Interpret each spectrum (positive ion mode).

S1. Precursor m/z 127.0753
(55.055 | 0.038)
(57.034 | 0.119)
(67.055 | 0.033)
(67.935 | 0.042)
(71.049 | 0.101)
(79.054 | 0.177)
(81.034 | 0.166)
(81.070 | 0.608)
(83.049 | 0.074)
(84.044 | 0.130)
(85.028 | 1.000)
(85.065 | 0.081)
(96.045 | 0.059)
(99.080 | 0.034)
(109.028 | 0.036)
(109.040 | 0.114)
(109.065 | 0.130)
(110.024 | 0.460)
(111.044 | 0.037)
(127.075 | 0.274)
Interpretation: Ion formula C7H11O2+; adduct and structure open. Retention time: 0.6 min.
Peak formulas, by exact mass: 57.034 C3H5O+ (loss of C4H6O); 71.049 C4H7O+ (loss of C3H4O); 79.054 C6H7+ (loss of CH4O2); 81.034 C5H5O+ (loss of C2H6O); 81.070 C6H9+ (loss of CH2O2); 83.049 C5H7O+ (loss of C2H4O); 85.028 C4H5O2+ (loss of C3H6); 85.065 C5H9O+ (loss of C2H2O); 109.065 C7H9O+ (loss of H2O); 127.075 precursor

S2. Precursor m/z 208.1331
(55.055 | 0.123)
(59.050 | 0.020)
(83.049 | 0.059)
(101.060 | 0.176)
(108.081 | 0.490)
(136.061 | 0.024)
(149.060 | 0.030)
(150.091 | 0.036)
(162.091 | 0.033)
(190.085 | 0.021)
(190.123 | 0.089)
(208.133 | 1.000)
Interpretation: Ion formula C12H18NO2+; adduct and structure open. Retention time: 0.4 min.
Peak formulas, by exact mass: 55.055 C4H7+; 59.050 C3H7O+; 83.049 C5H7O+; 101.060 C5H9O2+; 108.081 C7H10N+; 149.060 C9H9O2+ (loss of C3H9N); 150.091 C9H12NO+ (loss of C3H6O); 162.091 C10H12NO+ (loss of C2H6O); 190.123 C12H16NO+ (loss of H2O); 208.133 precursor

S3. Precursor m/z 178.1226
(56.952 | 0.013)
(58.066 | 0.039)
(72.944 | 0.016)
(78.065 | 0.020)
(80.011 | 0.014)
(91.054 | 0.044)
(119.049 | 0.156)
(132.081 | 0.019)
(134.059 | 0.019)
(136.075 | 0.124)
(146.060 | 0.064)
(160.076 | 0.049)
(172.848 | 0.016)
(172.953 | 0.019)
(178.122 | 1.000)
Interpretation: Likely formula C11H15NO ([M+H]+, ion C11H16NO+). Retention time: 0.6 min.
Peak formulas, by exact mass: 58.066 C3H8N+; 91.054 C7H7+ (loss of C4H9NO); 119.049 C8H7O+ (loss of C3H9N); 132.081 C9H10N+ (loss of C2H6O); 134.059 C8H8NO+ (loss of C3H8); 136.075 C8H10NO+ (loss of C3H6); 178.122 precursor

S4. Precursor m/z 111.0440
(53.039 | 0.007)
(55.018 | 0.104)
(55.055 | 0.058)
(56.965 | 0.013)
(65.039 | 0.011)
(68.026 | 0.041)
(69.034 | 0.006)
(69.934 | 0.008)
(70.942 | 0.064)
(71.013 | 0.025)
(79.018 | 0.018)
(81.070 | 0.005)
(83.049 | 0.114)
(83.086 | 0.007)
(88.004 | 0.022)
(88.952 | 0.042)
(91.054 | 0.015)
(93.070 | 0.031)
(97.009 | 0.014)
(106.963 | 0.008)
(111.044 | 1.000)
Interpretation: Ion formula C6H7O2+; adduct and structure open. Retention time: 0.6 min.
Peak formulas, by exact mass: 53.039 C4H5+ (loss of C2H2O2); 55.018 C3H3O+ (loss of C3H4O); 55.055 C4H7+ (loss of C2O2); 65.039 C5H5+ (loss of CH2O2); 69.034 C4H5O+ (loss of C2H2O); 71.013 C3H3O2+ (loss of C3H4); 79.018 C5H3O+ (loss of CH4O); 83.049 C5H7O+ (loss of CO); 111.044 precursor

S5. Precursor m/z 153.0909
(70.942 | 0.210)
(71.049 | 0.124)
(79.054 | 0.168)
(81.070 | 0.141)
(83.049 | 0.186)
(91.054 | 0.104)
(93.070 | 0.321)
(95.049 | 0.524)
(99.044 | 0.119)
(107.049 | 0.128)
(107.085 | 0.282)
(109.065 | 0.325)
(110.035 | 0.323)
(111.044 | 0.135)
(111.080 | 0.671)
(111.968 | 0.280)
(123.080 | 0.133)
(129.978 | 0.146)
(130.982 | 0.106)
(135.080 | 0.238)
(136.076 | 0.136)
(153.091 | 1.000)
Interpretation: Ion formula C9H13O2+; adduct and structure open. Retention time: 0.6 min.
Peak formulas, by exact mass: 71.049 C4H7O+ (loss of C5H6O); 79.054 C6H7+ (loss of C3H6O2); 81.070 C6H9+ (loss of C3H4O2); 83.049 C5H7O+ (loss of C4H6O); 91.054 C7H7+ (loss of C2H6O2); 93.070 C7H9+ (loss of C2H4O2); 95.049 C6H7O+ (loss of C3H6O); 99.044 C5H7O2+ (loss of C4H6); 107.049 C7H7O+ (loss of C2H6O); 107.085 C8H11+ (loss of CH2O2); 109.065 C7H9O+ (loss of C2H4O); 111.044 C6H7O2+ (loss of C3H6); 111.080 C7H11O+ (loss of C2H2O); 123.080 C8H11O+ (loss of CH2O); 135.080 C9H11O+ (loss of H2O); 153.091 precursor

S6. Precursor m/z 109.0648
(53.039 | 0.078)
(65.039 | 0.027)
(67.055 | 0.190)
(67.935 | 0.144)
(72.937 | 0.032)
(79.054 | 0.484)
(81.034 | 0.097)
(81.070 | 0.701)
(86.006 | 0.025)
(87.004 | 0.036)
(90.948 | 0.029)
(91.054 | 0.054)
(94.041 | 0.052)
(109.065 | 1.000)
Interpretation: Ion formula C7H9O+; adduct and structure open. Retention time: 0.7 min.
Peak formulas, by exact mass: 53.039 C4H5+ (loss of C3H4O); 67.055 C5H7+ (loss of C2H2O); 79.054 C6H7+ (loss of CH2O); 81.034 C5H5O+ (loss of C2H4); 81.070 C6H9+ (loss of CO); 91.054 C7H7+ (loss of H2O); 109.065 precursor

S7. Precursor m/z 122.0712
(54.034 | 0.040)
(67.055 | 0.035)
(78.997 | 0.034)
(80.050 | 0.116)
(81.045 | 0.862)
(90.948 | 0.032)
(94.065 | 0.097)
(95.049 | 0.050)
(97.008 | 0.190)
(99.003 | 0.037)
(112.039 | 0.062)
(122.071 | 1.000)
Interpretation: Ion formula C6H8N3+; adduct and structure open. Retention time: 0.4 min.
Peak formulas, by exact mass: 54.034 C3H4N+ (loss of C3H4N2); 67.055 C5H7+ (loss of CHN3); 80.050 C5H6N+ (loss of CH2N2); 81.045 C4H5N2+ (loss of C2H3N); 122.071 precursor
Ranked candidates for C6H9N3O [M+H-H2O]+: 4-Amino-5-hydroxymethyl-2-methylpyrimidine, Cc1ncc(CO)c(=N)[nH]1: 47%; other: 53%

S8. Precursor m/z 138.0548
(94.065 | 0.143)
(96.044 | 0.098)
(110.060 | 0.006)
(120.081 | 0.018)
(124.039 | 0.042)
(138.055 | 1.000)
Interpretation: Ion formula C7H8NO2+; adduct and structure open. Retention time: 0.3 min.
Peak formulas, by exact mass: 94.065 C6H8N+ (loss of CO2); 96.044 C5H6NO+ (loss of C2H2O); 110.060 C6H8NO+ (loss of CO); 124.039 C6H6NO2+ (loss of CH2); 138.055 precursor

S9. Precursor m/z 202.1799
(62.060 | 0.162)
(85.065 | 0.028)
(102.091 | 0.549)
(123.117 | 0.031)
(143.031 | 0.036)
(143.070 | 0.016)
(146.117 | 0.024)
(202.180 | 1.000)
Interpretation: Putatively 4-Hydroxy-1-(2-hydroxyethyl)-2,2,6,6-tetramethylpiperidine (C11H23NO2, [M+H]+): C1C(O)CC(C)(C)N(CCO)C1(C)C. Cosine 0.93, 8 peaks. Retention time: 0.3 min.
Peak formulas, by exact mass: 62.060 C2H8NO+; 85.065 C5H9O+; 102.091 C5H12NO+; 123.117 C9H15+ (loss of C2H9NO2); 146.117 C7H16NO2+ (loss of C4H8); 202.180 precursor

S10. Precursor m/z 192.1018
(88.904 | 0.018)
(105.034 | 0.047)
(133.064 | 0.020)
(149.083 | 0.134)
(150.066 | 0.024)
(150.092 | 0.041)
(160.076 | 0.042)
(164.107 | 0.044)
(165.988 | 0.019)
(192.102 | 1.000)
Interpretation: Ion formula C11H14NO2+; adduct and structure open. Retention time: 0.6 min.
Peak formulas, by exact mass: 105.034 C7H5O+ (loss of C4H9NO); 133.064 C9H9O+ (loss of C2H5NO); 149.083 C9H11NO+•; 150.092 C9H12NO+ (loss of C2H2O); 160.076 C10H10NO+ (loss of CH4O); 164.107 C10H14NO+ (loss of CO); 192.102 precursor

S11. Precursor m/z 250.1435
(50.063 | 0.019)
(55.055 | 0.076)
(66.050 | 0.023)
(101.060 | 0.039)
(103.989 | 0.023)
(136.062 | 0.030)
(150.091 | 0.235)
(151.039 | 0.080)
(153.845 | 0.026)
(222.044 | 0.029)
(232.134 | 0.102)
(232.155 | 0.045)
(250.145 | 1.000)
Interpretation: Ion formula C14H20NO3+; adduct and structure open. Retention time: 0.5 min.
Peak formulas, by exact mass: 55.055 C4H7+; 101.060 C5H9O2+; 150.091 C9H12NO+; 151.039 C8H7O3+ (loss of C6H13N); 232.134 C14H18NO2+ (loss of H2O); 250.145 precursor

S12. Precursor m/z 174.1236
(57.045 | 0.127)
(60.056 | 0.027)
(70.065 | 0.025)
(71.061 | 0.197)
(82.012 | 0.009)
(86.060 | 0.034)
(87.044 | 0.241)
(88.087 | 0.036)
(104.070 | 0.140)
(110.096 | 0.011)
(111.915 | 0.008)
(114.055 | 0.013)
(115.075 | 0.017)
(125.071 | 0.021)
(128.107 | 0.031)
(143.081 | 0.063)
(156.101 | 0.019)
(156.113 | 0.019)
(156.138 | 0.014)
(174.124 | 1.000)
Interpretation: Likely formula C7H15N3O2 ([M+H]+, ion C7H16N3O2+). Likely class: Carboxylic acids and derivatives. Retention time: 0.4 min.
Peak formulas, by exact mass: 57.045 C2H5N2+; 70.065 C4H8N+; 71.061 C3H7N2+; 86.060 C4H8NO+ (loss of C3H8N2O); 87.044 C4H7O2+ (loss of C3H9N3); 88.087 C3H10N3+ (loss of C4H6O2); 104.070 C4H10NO2+ (loss of C3H6N2); 114.055 C5H8NO2+ (loss of C2H8N2); 115.075 C6H11O2+ (loss of CH5N3); 125.071 C6H9N2O+ (loss of CH7NO); 143.081 C6H11N2O2+ (loss of CH5N); 156.113 C7H14N3O+ (loss of H2O); 174.124 precursor
Ranked candidates for C7H15N3O2 [M+H]+: CN=C(NC)NCCCC(=O)O (in silico): 21%; other: 79%

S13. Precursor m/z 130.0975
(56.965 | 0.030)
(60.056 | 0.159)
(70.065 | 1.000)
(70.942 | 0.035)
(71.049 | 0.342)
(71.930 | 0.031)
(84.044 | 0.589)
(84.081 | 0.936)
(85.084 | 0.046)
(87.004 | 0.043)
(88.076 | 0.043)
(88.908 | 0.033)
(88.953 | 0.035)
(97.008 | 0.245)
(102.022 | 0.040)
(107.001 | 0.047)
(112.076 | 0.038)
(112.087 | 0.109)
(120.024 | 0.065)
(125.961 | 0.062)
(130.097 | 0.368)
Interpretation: Ion formula C5H12N3O+; adduct and structure open. Retention time: 0.4 min.
Peak formulas, by exact mass: 70.065 C4H8N+ (loss of CH4N2O); 71.049 C4H7O+ (loss of CH5N3); 84.044 C4H6NO+ (loss of CH6N2); 88.076 C4H10NO+ (loss of CH2N2); 112.087 C5H10N3+ (loss of H2O); 130.097 precursor
Ranked candidates for C5H11N3O [M+H]+: 4-guanidinobutanal, N=C(N)NCCCC=O: 24%; 2-hydroxypyrrolidine-1-carboximidamide, N=C(N)N1CCCC1O: 4%; other: 72%

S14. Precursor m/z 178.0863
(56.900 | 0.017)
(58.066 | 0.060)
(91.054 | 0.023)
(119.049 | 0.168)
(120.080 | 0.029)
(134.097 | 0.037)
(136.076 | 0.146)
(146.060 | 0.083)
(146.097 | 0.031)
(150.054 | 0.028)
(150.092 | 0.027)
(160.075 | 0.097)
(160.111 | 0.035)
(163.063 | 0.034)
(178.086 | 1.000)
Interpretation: Ion formula C10H12NO2+; adduct and structure open. Retention time: 0.6 min.
Peak formulas, by exact mass: 58.066 C3H8N+; 91.054 C7H7+ (loss of C3H5NO2); 119.049 C8H7O+ (loss of C2H5NO); 120.080 C8H10N+ (loss of C2H2O2); 134.097 C9H12N+ (loss of CO2); 136.076 C8H10NO+ (loss of C2H2O); 146.060 C9H8NO+ (loss of CH4O); 150.054 C8H8NO2+ (loss of C2H4); 150.092 C9H12NO+ (loss of CO); 160.075 C10H10NO+ (loss of H2O); 163.063 C9H9NO2+•; 178.086 precursor
Ranked candidates: 3-(methoxymethyl)-1H-indol-5-ol, COCc1c[nH]c2ccc(O)cc12 as [M+H]+: 34%; N-Acetyldopamine, CC(=O)NCCc1ccc(O)c(O)c1 as [M+H-H2O]+: 9%; other: 57%

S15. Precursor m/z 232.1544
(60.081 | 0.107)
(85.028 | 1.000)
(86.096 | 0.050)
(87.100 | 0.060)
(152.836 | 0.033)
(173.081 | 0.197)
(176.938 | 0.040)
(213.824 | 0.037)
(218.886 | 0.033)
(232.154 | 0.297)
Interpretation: Level 3: CAR 4:0 | C11H21NO4 | [M+H]+. Branching and the place of the chain on the backbone are not determined. Retention time: 0.6 min.
Peak formulas, by exact mass: 60.081 C3H10N+; 85.028 C4H5O2+; 86.096 C5H12N+; 173.081 C8H13O4+ (loss of C3H9N); 232.154 precursor

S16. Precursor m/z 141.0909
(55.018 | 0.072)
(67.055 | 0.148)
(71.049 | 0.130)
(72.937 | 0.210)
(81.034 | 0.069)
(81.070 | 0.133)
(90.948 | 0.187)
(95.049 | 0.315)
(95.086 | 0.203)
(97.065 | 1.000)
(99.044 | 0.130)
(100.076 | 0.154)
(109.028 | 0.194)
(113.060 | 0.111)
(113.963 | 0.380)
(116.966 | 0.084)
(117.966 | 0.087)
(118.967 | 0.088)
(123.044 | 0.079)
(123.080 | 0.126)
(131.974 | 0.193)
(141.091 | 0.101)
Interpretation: Ion formula C8H13O2+; adduct and structure open. Retention time: 0.6 min.
Peak formulas, by exact mass: 55.018 C3H3O+ (loss of C5H10O); 67.055 C5H7+ (loss of C3H6O2); 71.049 C4H7O+ (loss of C4H6O); 81.034 C5H5O+ (loss of C3H8O); 81.070 C6H9+ (loss of C2H4O2); 95.049 C6H7O+ (loss of C2H6O); 95.086 C7H11+ (loss of CH2O2); 97.065 C6H9O+ (loss of C2H4O); 99.044 C5H7O2+ (loss of C3H6); 113.060 C6H9O2+ (loss of C2H4); 123.080 C8H11O+ (loss of H2O); 141.091 precursor

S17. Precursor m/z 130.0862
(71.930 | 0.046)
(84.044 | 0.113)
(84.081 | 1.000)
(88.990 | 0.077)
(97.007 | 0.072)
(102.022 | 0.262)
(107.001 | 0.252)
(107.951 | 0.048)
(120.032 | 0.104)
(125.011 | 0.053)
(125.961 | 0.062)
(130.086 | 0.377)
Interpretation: Likely formula C6H11NO2 ([M+H]+, ion C6H12NO2+). Likely class: Carboxylic acids and derivatives. Retention time: 0.2 min.
Peak formulas, by exact mass: 84.044 C4H6NO+ (loss of C2H6O); 84.081 C5H10N+ (loss of CH2O2); 130.086 precursor
Ranked candidates for C6H11NO2 [M+H]+: Pipecolic acid, O=C(O)C1CCCCN1: 12%; cycloleucine, NC1(C(=O)O)CCCC1: 5%; 2-iminohexanoic acid, CCCCC(=N)C(=O)O: 3%; other: 80%

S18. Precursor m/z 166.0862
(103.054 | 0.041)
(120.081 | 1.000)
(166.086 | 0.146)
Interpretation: C9H11NO2, seen as [M+H]+; assigned to Phenylalanine, NC(Cc1ccccc1)C(=O)O. Likely class: Carboxylic acids and derivatives. Retention time: 0.5 min.
Peak formulas, by exact mass: 103.054 C8H7+ (loss of CH5NO2); 120.081 C8H10N+ phenylalanine immonium; 166.086 precursor
Ranked candidates for C9H11NO2 [M+H]+: Phenylalanine, NC(Cc1ccccc1)C(=O)O: 93%; other: 7%

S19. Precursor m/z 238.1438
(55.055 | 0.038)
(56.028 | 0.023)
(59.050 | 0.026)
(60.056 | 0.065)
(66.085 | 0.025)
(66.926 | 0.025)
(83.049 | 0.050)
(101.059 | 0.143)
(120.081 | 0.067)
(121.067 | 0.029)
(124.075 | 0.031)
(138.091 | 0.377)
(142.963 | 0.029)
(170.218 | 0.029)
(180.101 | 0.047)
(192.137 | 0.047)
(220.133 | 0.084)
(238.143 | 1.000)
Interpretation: Ion formula C13H20NO3+; adduct and structure open. Retention time: 0.5 min.
Peak formulas, by exact mass: 55.055 C4H7+; 59.050 C3H7O+; 83.049 C5H7O+; 101.059 C5H9O2+; 120.081 C8H10N+; 124.075 C7H10NO+; 138.091 C8H12NO+; 180.101 C10H14NO2+ (loss of C3H6O); 220.133 C13H18NO2+ (loss of H2O); 238.143 precursor
Ranked candidates for C13H19NO3 [M+H]+: 7-Angelylretronecine, CC=C(C)C(=O)OC1CCN2CC=C(CO)C12: 13%; CC=C(C)C(=O)OCC1=CCC2CCC(O)N12: 7%; CC=C(C)C(=O)OCC1=CCN2CCC(O)C12: 5%; CC=C(C)C(=O)OCC1=CCN2CC(O)CC12: 5%; other: 70%

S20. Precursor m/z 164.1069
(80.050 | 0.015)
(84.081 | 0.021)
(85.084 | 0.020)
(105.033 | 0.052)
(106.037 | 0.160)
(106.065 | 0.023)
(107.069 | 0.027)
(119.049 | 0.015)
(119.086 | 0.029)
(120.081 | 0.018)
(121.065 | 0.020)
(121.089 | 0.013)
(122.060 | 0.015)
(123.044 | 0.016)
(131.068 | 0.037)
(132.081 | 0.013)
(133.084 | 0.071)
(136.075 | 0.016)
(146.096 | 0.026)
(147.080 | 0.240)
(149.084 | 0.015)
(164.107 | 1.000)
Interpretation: Ion formula C10H14NO+; adduct and structure open. Retention time: 0.5 min.
Peak formulas, by exact mass: 80.050 C5H6N+ (loss of C5H8O); 84.081 C5H10N+ (loss of C5H4O); 105.033 C7H5O+ (loss of C3H9N); 106.065 C7H8N+ (loss of C3H6O); 119.049 C8H7O+ (loss of C2H7N); 119.086 C9H11+ (loss of CH3NO); 120.081 C8H10N+ (loss of C2H4O); 121.065 C8H9O+ (loss of C2H5N); 122.060 C7H8NO+ (loss of C3H6); 132.081 C9H10N+ (loss of CH4O); 136.075 C8H10NO+ (loss of C2H4); 146.096 C10H12N+ (loss of H2O); 147.080 C10H11O+ (loss of NH3); 164.107 precursor

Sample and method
Source given for the study: environmental samples
Instrument: Q Exactive
Study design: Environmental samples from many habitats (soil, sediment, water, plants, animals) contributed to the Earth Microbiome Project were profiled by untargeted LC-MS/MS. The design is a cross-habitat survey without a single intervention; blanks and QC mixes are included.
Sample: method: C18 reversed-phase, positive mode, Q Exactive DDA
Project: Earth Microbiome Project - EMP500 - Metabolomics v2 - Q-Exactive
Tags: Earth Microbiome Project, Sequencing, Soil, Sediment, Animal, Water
